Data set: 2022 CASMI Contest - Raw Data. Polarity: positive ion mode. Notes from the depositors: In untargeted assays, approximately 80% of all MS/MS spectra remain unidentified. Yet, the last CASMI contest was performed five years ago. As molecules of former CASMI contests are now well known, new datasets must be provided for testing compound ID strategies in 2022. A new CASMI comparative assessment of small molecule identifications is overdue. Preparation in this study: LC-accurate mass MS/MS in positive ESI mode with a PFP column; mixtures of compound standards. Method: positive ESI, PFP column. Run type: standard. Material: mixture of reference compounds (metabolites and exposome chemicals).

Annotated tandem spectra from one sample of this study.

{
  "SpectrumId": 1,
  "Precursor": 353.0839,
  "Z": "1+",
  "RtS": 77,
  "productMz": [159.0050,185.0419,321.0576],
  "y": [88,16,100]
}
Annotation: C14H18NaO9+; most likely C14H18O9 as [M+Na]+. No structure assigned. Class: Organooxygen compounds.
Possible structures for C14H18O9 [M+Na]+ (probability): COC(=O)c1cccc(OC2OC(CO)C(O)C(O)C2O)c1O (0.14) | not listed (0.86)
Peak assignments: 321.0576 = C13H14NaO8+ (loss of CH4O) | 185.0419 = C6H10NaO5+ | 159.0050 = C7H4NaO3+

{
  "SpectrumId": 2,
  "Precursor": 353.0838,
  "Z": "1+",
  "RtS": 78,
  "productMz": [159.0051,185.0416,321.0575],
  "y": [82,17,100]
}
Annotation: C14H18NaO9+; most likely C14H18O9 as [M+Na]+. No structure assigned. Class: Organooxygen compounds.
Possible structures for C14H18O9 [M+Na]+ (probability): COC(=O)c1cccc(OC2OC(CO)C(O)C(O)C2O)c1O (0.14) | not listed (0.86)
Peak assignments: 321.0575 = C13H14NaO8+ (loss of CH4O) | 185.0416 = C6H10NaO5+ | 159.0051 = C7H4NaO3+

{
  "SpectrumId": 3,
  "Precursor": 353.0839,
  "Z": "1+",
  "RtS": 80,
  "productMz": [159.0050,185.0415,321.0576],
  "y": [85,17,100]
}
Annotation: C14H18NaO9+; most likely C14H18O9 as [M+Na]+. No structure assigned. Class: Organooxygen compounds.
Possible structures for C14H18O9 [M+Na]+ (probability): COC(=O)c1cccc(OC2OC(CO)C(O)C(O)C2O)c1O (0.14) | not listed (0.86)
Peak assignments: 321.0576 = C13H14NaO8+ (loss of CH4O) | 185.0415 = C6H10NaO5+ | 159.0050 = C7H4NaO3+

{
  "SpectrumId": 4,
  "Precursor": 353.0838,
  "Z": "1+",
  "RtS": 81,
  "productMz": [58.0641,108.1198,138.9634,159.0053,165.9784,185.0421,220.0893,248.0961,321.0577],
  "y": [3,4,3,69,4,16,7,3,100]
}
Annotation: C14H18NaO9+; most likely C14H18O9 as [M+Na]+. No structure assigned. Class: Organooxygen compounds.
Possible structures for C14H18O9 [M+Na]+ (probability): COC(=O)c1cccc(OC2OC(CO)C(O)C(O)C2O)c1O (0.14) | not listed (0.86)
Peak assignments: 321.0577 = C13H14NaO8+ (loss of CH4O) | 185.0421 = C6H10NaO5+ | 159.0053 = C7H4NaO3+

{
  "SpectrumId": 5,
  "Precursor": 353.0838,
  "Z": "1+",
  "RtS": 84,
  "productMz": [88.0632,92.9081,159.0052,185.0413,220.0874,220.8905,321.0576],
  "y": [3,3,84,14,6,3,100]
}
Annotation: C14H18NaO9+; most likely C14H18O9 as [M+Na]+. No structure assigned. Class: Organooxygen compounds.
Possible structures for C14H18O9 [M+Na]+ (probability): COC(=O)c1cccc(OC2OC(CO)C(O)C(O)C2O)c1O (0.14) | not listed (0.86)
Peak assignments: 321.0576 = C13H14NaO8+ (loss of CH4O) | 185.0413 = C6H10NaO5+ | 159.0052 = C7H4NaO3+

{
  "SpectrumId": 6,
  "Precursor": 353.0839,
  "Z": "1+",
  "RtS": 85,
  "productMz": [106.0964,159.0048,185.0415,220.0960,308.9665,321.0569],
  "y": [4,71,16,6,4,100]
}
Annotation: C14H18NaO9+; most likely C14H18O9 as [M+Na]+. No structure assigned. Class: Organooxygen compounds.
Possible structures for C14H18O9 [M+Na]+ (probability): COC(=O)c1cccc(OC2OC(CO)C(O)C(O)C2O)c1O (0.14) | not listed (0.86)
Peak assignments: 321.0569 = C13H14NaO8+ (loss of CH4O) | 185.0415 = C6H10NaO5+ | 159.0048 = C7H4NaO3+

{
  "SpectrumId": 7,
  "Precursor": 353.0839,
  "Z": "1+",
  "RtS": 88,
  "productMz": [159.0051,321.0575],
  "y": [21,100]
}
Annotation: C14H18NaO9+; most likely C14H18O9 as [M+Na]+. No structure assigned. Class: Organooxygen compounds.
Possible structures for C14H18O9 [M+Na]+ (probability): COC(=O)c1cccc(OC2OC(CO)C(O)C(O)C2O)c1O (0.14) | not listed (0.86)
Peak assignments: 321.0575 = C13H14NaO8+ (loss of CH4O) | 159.0051 = C7H4NaO3+

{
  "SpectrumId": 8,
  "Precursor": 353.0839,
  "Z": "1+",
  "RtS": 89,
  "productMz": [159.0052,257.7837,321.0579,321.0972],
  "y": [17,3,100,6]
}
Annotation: C14H18NaO9+; most likely C14H18O9 as [M+Na]+. No structure assigned. Class: Organooxygen compounds.
Possible structures for C14H18O9 [M+Na]+ (probability): COC(=O)c1cccc(OC2OC(CO)C(O)C(O)C2O)c1O (0.14) | not listed (0.86)
Peak assignments: 321.0579 = C13H14NaO8+ (loss of CH4O) | 159.0052 = C7H4NaO3+

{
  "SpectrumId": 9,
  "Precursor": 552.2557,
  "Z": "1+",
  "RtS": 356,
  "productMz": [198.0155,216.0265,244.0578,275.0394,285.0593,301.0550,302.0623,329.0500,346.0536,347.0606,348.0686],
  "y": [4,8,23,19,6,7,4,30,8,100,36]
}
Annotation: C29H39NO8, [M+Na]+, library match (level 2). SMILES COc1cc2c(c(O)c1OCC=C(C)CCC=C(C)CCC=C(C)C)CN(C(CCC(=O)O)C(=O)O)C2=O.
Peak assignments: 348.0686 = C14H15NNaO8+ | 347.0606 = C14H14NNaO8+• | 346.0536 = C14H13NNaO8+ | 329.0500 = C14H12NNaO7+• | 275.0394 = C11H10NNaO6+• | 244.0578 = C11H11NNaO4+ | 216.0265 = C9H7NNaO4+

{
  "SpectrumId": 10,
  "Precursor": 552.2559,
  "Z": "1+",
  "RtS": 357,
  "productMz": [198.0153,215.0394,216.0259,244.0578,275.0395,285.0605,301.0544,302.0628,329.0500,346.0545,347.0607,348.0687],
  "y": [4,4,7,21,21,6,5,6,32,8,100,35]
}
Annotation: Level 2: C29H39NO8 | [M+Na]+ | CC(C)=CCCC(C)=CCCC(C)=CCOc1c(OC)cc2c(c1O)CN(C(CCC(=O)O)C(=O)O)C2=O. Compound class: Organic acids and derivatives > Carboxylic acids and derivatives.
Peak assignments: 348.0687 = C14H15NNaO8+ | 347.0607 = C14H14NNaO8+• | 329.0500 = C14H12NNaO7+• | 302.0628 = C13H13NNaO6+ | 285.0605 = C12H13O8+ | 275.0395 = C11H10NNaO6+• | 244.0578 = C11H11NNaO4+ | 216.0259 = C9H7NNaO4+

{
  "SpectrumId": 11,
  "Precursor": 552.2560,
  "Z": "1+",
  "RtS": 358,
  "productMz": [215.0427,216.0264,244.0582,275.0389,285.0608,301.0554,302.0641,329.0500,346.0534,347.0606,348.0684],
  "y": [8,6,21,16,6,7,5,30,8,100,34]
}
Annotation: Level 3: C29H39NO8 | [M+Na]+ | COc1cc2c(c(O)c1OCC=C(C)CCC=C(C)CCC=C(C)C)CN(C(CCC(=O)O)C(=O)O)C2=O or isomer. (Carboxylic acids and derivatives).
Peak assignments: 348.0684 = C14H15NNaO8+ | 347.0606 = C14H14NNaO8+• | 346.0534 = C14H13NNaO8+ | 329.0500 = C14H12NNaO7+• | 302.0641 = C13H13NNaO6+ | 285.0608 = C12H13O8+ | 275.0389 = C11H10NNaO6+• | 244.0582 = C11H11NNaO4+ | 216.0264 = C9H7NNaO4+

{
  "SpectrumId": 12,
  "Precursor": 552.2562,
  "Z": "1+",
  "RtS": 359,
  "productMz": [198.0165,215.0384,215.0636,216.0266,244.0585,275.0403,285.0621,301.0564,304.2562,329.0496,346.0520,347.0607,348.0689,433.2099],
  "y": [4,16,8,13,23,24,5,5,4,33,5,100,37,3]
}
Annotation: Level 3: C29H39NO8 | [M+Na]+ | COc1cc2c(c(O)c1OCC=C(C)CCC=C(C)CCC=C(C)C)CN(C(CCC(=O)O)C(=O)O)C2=O or isomer. Class: Organic acids and derivatives / Carboxylic acids and derivatives.
Peak assignments: 348.0689 = C14H15NNaO8+ | 347.0607 = C14H14NNaO8+• | 329.0496 = C14H12NNaO7+• | 275.0403 = C11H10NNaO6+• | 244.0585 = C11H11NNaO4+ | 216.0266 = C9H7NNaO4+
